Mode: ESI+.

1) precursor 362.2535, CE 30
99.044 : 10000 = C5H7O2+ | 97.065 : 8149 = C6H9O+ | 104.992 : 5527 | 113.060 : 4775 = C6H9O2+ | 101.060 : 3411 = C5H9O2+ | 123.080 : 3213 = C8H11O+ | 121.101 : 3103 = C9H13+ | 111.080 : 3037 = C7H11O+ | 115.076 : 2976 = C6H11O2+ | 230.184 : 2808
The ion is C18H36NO6+. Estimated probability 0.92. Observed at 20 s.

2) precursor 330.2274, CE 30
169.086 : 10000 = C9H13O3+ | 88.112 : 6538 = C5H14N+ | 69.899 : 4944 | 185.784 : 4893
The ion is C17H32NO5+. Estimated probability 1.00. Observed at 20 s.

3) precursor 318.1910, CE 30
99.044 : 10000 = C5H7O2+ | 97.065 : 8291 = C6H9O+ | 101.059 : 5127 = C5H9O2+ | 115.075 : 4966 = C6H11O2+ | 157.086 : 4546 = C8H13O3+ | 113.059 : 4395 = C6H9O2+ | 123.080 : 2737 = C8H11O+ | 95.085 : 1915 = C7H11+ | 111.080 : 1613 = C7H11O+ | 137.096 : 1600 = C9H13O+ | 109.065 : 1516 = C7H9O+ | 109.101 : 1490 = C8H13+ | 69.070 : 1247 = C5H9+ | 95.049 : 1080 = C6H7O+ | 169.085 : 1076 = C9H13O3+ | 141.091 : 978 = C8H13O2+ | 111.044 : 930 = C6H7O2+ | 99.080 : 905 = C6H11O+ | 59.049 : 887 = C3H7O+ | 125.060 : 871 = C7H9O2+ | 165.091 : 856 = C10H13O2+ | 121.101 : 789 = C9H13+
The ion is C15H28NO6+. Estimated probability 0.98. Observed at 21 s.

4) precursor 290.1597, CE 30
169.086 : 10000 = C9H13O3+ | 127.076 : 3423 = C7H11O2+ | 227.129 : 2698 | 167.106 : 1776 = C10H15O2+ | 97.064 : 1704 = C6H9O+ | 139.112 : 1547 = C9H15O+ | 111.045 : 1456 = C6H7O2+ | 178.920 : 1405 | 115.845 : 1239
The ion is C13H24NO6+. Estimated probability 0.92. Observed at 21 s.

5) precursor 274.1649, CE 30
239.128 : 10000 = C13H19O4+ (H2O + NH3 lost) | 113.059 : 8133 = C6H9O2+ | 221.117 : 6363 = C13H17O3+ (2 H2O + NH3 lost) | 193.122 : 5873 = C12H17O2+ (CH7NO3 lost) | 211.131 : 4435 | 257.139 : 3983 = C13H21O5+ (NH3 lost) | 111.080 : 3902 = C7H11O+ | 169.085 : 3207 = C9H13O3+ | 111.044 : 2960 = C6H7O2+ | 188.993 : 2584 | 73.923 : 2412 | 240.931 : 2356
C13H24NO5+; most likely C13H20O5 as [M+NH4]+. No structure assigned. Estimated probability 0.95. Observed at 21 s.

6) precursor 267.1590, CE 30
123.081 : 10000 = C8H11O+ | 72.040 : 5106 | 128.074 : 4812
The ion is C15H23O4+. Estimated probability 0.95. Observed at 23 s.

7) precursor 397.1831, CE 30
209.079 : 10000 = C9H14NaO4+ | 292.151 : 8730 | 257.233 : 7861 | 356.806 : 7266
C18H30NaO8+; most likely C18H30O8 as [M+Na]+. No structure assigned. This ion alone may not settle the call. Estimated probability 0.91. Observed at 23 s.

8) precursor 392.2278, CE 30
88.112 : 10000 | 97.065 : 7827 = C6H9O+ | 113.060 : 6436 = C6H9O2+ | 149.023 : 6074 = C8H5O3+ | 99.044 : 5352 = C5H7O2+ | 101.060 : 4031 = C5H9O2+ | 123.080 : 3120 = C8H11O+ | 115.075 : 2908 = C6H11O2+ | 109.065 : 2681 = C7H9O+ | 150.026 : 2302 | 169.085 : 2002 = C9H13O3+ | 131.070 : 1906 = C6H11O3+ | 95.085 : 1619 = C7H11+ | 74.096 : 1592 | 59.049 : 1550 = C3H7O+ | 111.080 : 1541 = C7H11O+ | 121.101 : 1389 = C9H13+ | 69.070 : 1232 = C5H9+ | 137.096 : 1181 = C9H13O+ | 57.033 : 1169 = C3H5O+ | 55.054 : 1102 = C4H7+ | 157.086 : 1100 = C8H13O3+
The ion is C18H34NO8+. Estimated probability 0.99. Observed at 24 s.

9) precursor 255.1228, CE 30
111.044 : 10000 = C6H7O2+ | 195.138 : 5884 | 167.107 : 5537 = C10H15O2+ (C3H4O3 lost) | 219.020 : 3774
The ion is C13H19O5+. This ion alone may not settle the call. Estimated probability 0.96. Observed at 24 s.

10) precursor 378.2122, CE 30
99.044 : 10000 = C5H7O2+ | 97.065 : 7979 = C6H9O+ | 57.033 : 5244 = C3H5O+ | 113.060 : 4783 = C6H9O2+ | 101.059 : 4260 = C5H9O2+ | 71.049 : 4150 = C4H7O+ | 123.080 : 3962 = C8H11O+ | 115.075 : 3872 = C6H11O2+ | 111.080 : 3303 = C7H11O+ | 85.065 : 3042 = C5H9O+ | 131.070 : 2949 = C6H11O3+ | 141.091 : 2893 = C8H13O2+ | 55.054 : 2866 = C4H7+ | 59.049 : 2791 = C3H7O+ | 74.096 : 2423 | 88.112 : 2296 | 142.099 : 2162 | 95.085 : 2133 = C7H11+ | 87.044 : 1819 = C4H7O2+ | 59.060 : 1729 | 378.211 : 1575 = C17H32NO8+ precursor | 109.065 : 1534 = C7H9O+
The ion is C17H32NO8+. Estimated probability 0.91. Observed at 25 s.

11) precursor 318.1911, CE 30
99.044 : 10000 = C5H7O2+ | 97.065 : 8066 = C6H9O+ | 101.060 : 4832 = C5H9O2+ | 115.075 : 4666 = C6H11O2+ | 157.086 : 4580 = C8H13O3+ | 113.059 : 4570 = C6H9O2+ | 123.080 : 2722 = C8H11O+ | 95.085 : 2032 = C7H11+ | 137.096 : 1863 = C9H13O+ | 109.065 : 1588 = C7H9O+ | 111.080 : 1510 = C7H11O+ | 109.101 : 1403 = C8H13+ | 69.070 : 1210 = C5H9+ | 169.085 : 1152 = C9H13O3+ | 111.044 : 1078 = C6H7O2+ | 141.091 : 1016 = C8H13O2+ | 59.049 : 975 = C3H7O+ | 125.059 : 951 = C7H9O2+ | 225.113 : 937 = C12H17O4+ (C3H11NO2 lost) | 155.106 : 930 = C9H15O2+ | 121.101 : 925 = C9H13+ | 99.080 : 905 = C6H11O+
The ion is C15H28NO6+. Estimated probability 0.94. Observed at 27 s.

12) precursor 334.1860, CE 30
97.065 : 10000 = C6H9O+ | 113.060 : 7920 = C6H9O2+ | 101.059 : 6343 = C5H9O2+ | 169.086 : 4387 = C9H13O3+ | 131.070 : 3972 = C6H11O3+ | 99.044 : 2529 = C5H7O2+ | 69.070 : 2343 = C5H9+ | 137.097 : 2040 = C9H13O+ | 328.934 : 2017 | 121.101 : 1914 = C9H13+
The ion is C15H28NO7+. Estimated probability 0.97. Observed at 27 s.

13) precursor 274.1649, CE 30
239.128 : 10000 = C13H19O4+ (H2O + NH3 lost) | 193.124 : 9039 | 113.060 : 6595 = C6H9O2+ | 221.116 : 6429 = C13H17O3+ (2 H2O + NH3 lost) | 111.080 : 4768 = C7H11O+ | 211.136 : 3803 | 257.139 : 2747
C13H24NO5+; most likely C13H20O5 as [M+NH4]+. No structure assigned. Estimated probability 0.95. Observed at 27 s.
Chance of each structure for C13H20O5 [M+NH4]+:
- 20% CC1CC(C)(C2OC(=O)C(C)C(O)C2C)OC1=O
- 8% CC(=O)C1(C)CC2(O)CC(C)(C(C)=O)OC2(C)O1
- 72% not listed

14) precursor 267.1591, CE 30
123.081 : 10000 = C8H11O+ | 169.086 : 9958 = C9H13O3+ (C6H10O lost) | 109.101 : 7655 = C8H13+ | 145.074 : 7136 | 203.142 : 7052 = C14H19O+ (CH2O2 + H2O lost)
The ion is C15H23O4+. Estimated probability 0.96. Observed at 29 s.

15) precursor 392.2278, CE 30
88.112 : 10000 | 97.065 : 7437 = C6H9O+ | 113.059 : 6240 = C6H9O2+ | 149.023 : 5835 = C8H5O3+ | 99.044 : 5151 = C5H7O2+ | 101.060 : 4324 = C5H9O2+ | 123.080 : 3052 = C8H11O+ | 115.075 : 3035 = C6H11O2+ | 150.026 : 2773 | 109.064 : 2347 = C7H9O+ | 169.086 : 2091 = C9H13O3+ | 111.080 : 1973 = C7H11O+ | 131.070 : 1838 = C6H11O3+ | 95.085 : 1735 = C7H11+ | 59.049 : 1503 = C3H7O+ | 121.101 : 1310 = C9H13+ | 69.070 : 1272 = C5H9+ | 55.054 : 1252 = C4H7+ | 99.080 : 1207 = C6H11O+ | 59.060 : 1167 | 137.096 : 1133 = C9H13O+ | 57.033 : 1122 = C3H5O+
The ion is C18H34NO8+. Estimated probability 0.99. Observed at 30 s.

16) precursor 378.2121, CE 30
99.044 : 10000 = C5H7O2+ | 97.065 : 8511 = C6H9O+ | 57.033 : 5034 = C3H5O+ | 113.060 : 4927 = C6H9O2+ | 101.060 : 4312 = C5H9O2+ | 115.075 : 3672 = C6H11O2+ | 123.080 : 3591 = C8H11O+ | 111.080 : 3518 = C7H11O+ | 85.065 : 3301 = C5H9O+ | 59.049 : 3201 = C3H7O+ | 141.091 : 3003 = C8H13O2+ | 71.049 : 2976 = C4H7O+ | 131.070 : 2681 = C6H11O3+ | 55.054 : 2615 = C4H7+ | 95.085 : 2106 = C7H11+ | 142.099 : 2001 | 88.112 : 1956 | 74.096 : 1909 | 109.065 : 1759 = C7H9O+ | 87.044 : 1688 = C4H7O2+ | 73.065 : 1685 = C4H9O+ | 95.049 : 1439 = C6H7O+
The ion is C17H32NO8+. Estimated probability 0.91. Observed at 31 s.

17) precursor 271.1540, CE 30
111.044 : 10000 = C6H7O2+ | 167.106 : 9717 = C10H15O2+ | 151.094 : 9170 | 113.059 : 7925 = C6H9O2+
The ion is C14H23O5+. This ion alone may not settle the call. Estimated probability 0.92. Observed at 32 s.

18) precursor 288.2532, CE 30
106.086 : 10000 = C4H12NO2+ | 88.076 : 4102 = C4H10NO+ | 113.060 : 2886 = C6H9O2+ | 227.200 : 2419 = C14H27O2+ (C2H7NO lost) | 123.082 : 2334 | 188.866 : 2076 | 163.982 : 1874
Lauryl diethanolamide, CCCCCCCCCCCC(=O)N(CCO)CCO or a close isomer (C16H33NO3, [M+H]+). Class: Fatty Acyls. Estimated probability 0.94. Observed at 32 s.
Chance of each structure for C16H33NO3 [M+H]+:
- 15% Lauryl diethanolamide, CCCCCCCCCCCC(=O)N(CCO)CCO
- 85% not listed

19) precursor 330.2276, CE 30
88.112 : 10000 = C5H14N+ | 169.086 : 9663 = C9H13O3+ | 224.825 : 8921 | 308.692 : 8022
The ion is C17H32NO5+. Estimated probability 0.98. Observed at 32 s.

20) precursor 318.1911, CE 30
99.044 : 10000 = C5H7O2+ | 97.065 : 8394 = C6H9O+ | 115.075 : 5093 = C6H11O2+ | 101.060 : 4976 = C5H9O2+ | 113.059 : 4922 = C6H9O2+ | 157.086 : 4707 = C8H13O3+ | 123.080 : 3376 = C8H11O+ | 95.085 : 2117 = C7H11+ | 109.065 : 1903 = C7H9O+ | 137.096 : 1694 = C9H13O+ | 111.080 : 1632 = C7H11O+ | 109.101 : 1427 = C8H13+ | 169.086 : 1349 = C9H13O3+ | 69.070 : 1294 = C5H9+ | 59.049 : 1207 = C3H7O+ | 141.091 : 1199 = C8H13O2+ | 225.111 : 1009 = C12H17O4+ (C3H11NO2 lost) | 111.044 : 938 = C6H7O2+ | 121.101 : 919 = C9H13+ | 99.080 : 893 = C6H11O+ | 57.033 : 886 = C3H5O+ | 55.054 : 873 = C4H7+
The ion is C15H28NO6+. Estimated probability 0.94. Observed at 33 s.

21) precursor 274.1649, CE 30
239.128 : 10000 = C13H19O4+ (H2O + NH3 lost) | 193.123 : 9446 = C12H17O2+ (CH7NO3 lost) | 113.060 : 8863 = C6H9O2+ | 221.117 : 8426 = C13H17O3+ (2 H2O + NH3 lost) | 111.081 : 8331 = C7H11O+ | 211.133 : 7908 = C12H19O3+ (CH5NO2 lost) | 111.044 : 3983 = C6H7O2+ | 109.065 : 3573 = C7H9O+ | 99.079 : 3356 | 203.257 : 3161
C13H24NO5+; most likely C13H20O5 as [M+NH4]+. No structure assigned. Estimated probability 0.94. Observed at 33 s.
Chance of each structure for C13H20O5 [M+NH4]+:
- 19% CC1CC(C)(C2OC(=O)C(C)C(O)C2C)OC1=O
- 8% CC(=O)C1(C)CC2(O)CC(C)(C(C)=O)OC2(C)O1
- 73% not listed

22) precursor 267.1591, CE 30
169.086 : 10000 = C9H13O3+ (C6H10O lost) | 137.097 : 4895 | 109.065 : 4360 = C7H9O+ | 100.899 : 3850
The ion is C15H23O4+. Estimated probability 0.90. Observed at 35 s.

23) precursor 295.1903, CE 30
123.080 : 10000 = C8H11O+ | 99.044 : 8462 = C5H7O2+ | 95.085 : 8241 = C7H11+ | 68.942 : 6695 | 74.928 : 6651
The ion is C17H27O4+. Estimated probability 0.95. Observed at 35 s.
Chance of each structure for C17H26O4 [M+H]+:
- 13% Phytuberin, CC(=O)OC(C)(C)C1CCC2(C)COC3(C)C=COC23C1
- 7% CCC1OC(=O)C(C)C(=O)C(C)CC(C)C(=O)C=CC1C
- 7% 6-decyl-4-methoxy-2-oxopyran-3-carbaldehyde, CCCCCCCCCCc1cc(OC)c(C=O)c(=O)o1
- 73% not listed

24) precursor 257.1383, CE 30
109.100 : 10000 = C8H13+ | 111.069 : 9131 | 113.060 : 9014 = C6H9O2+ | 111.080 : 8667 = C7H11O+ | 203.113 : 8525
The ion is C13H21O5+. This ion alone may not settle the call. Estimated probability 0.98. Observed at 36 s.

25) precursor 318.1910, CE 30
99.044 : 10000 = C5H7O2+ | 97.065 : 7881 = C6H9O+ | 113.060 : 5171 = C6H9O2+ | 115.075 : 4841 = C6H11O2+ | 157.086 : 3003 = C8H13O3+ | 101.059 : 2935 = C5H9O2+ | 88.112 : 2386 | 109.101 : 2290 = C8H13+ | 95.085 : 2113 = C7H11+ | 127.075 : 2035 = C7H11O2+ | 113.097 : 1997 = C7H13O+ | 123.080 : 1934 = C8H11O+ | 69.070 : 1616 = C5H9+ | 64.022 : 1521
The ion is C15H28NO6+. Estimated probability 0.98. Observed at 39 s.

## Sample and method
Organism or sample type: Caenorhabditis elegans
Instrument: Thermo Orbitrap ID-X Tribrid
Study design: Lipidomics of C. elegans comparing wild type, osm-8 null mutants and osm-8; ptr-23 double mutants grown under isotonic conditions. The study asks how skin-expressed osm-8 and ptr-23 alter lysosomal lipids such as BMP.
This injection: medium: NGM plates with OP50, 51 mM NaCl; method: positive mode lipidomics, C18; genotype: osm-8(dr170) mutant; time: day 1 adult; material: whole worms (day 1 adults)
Data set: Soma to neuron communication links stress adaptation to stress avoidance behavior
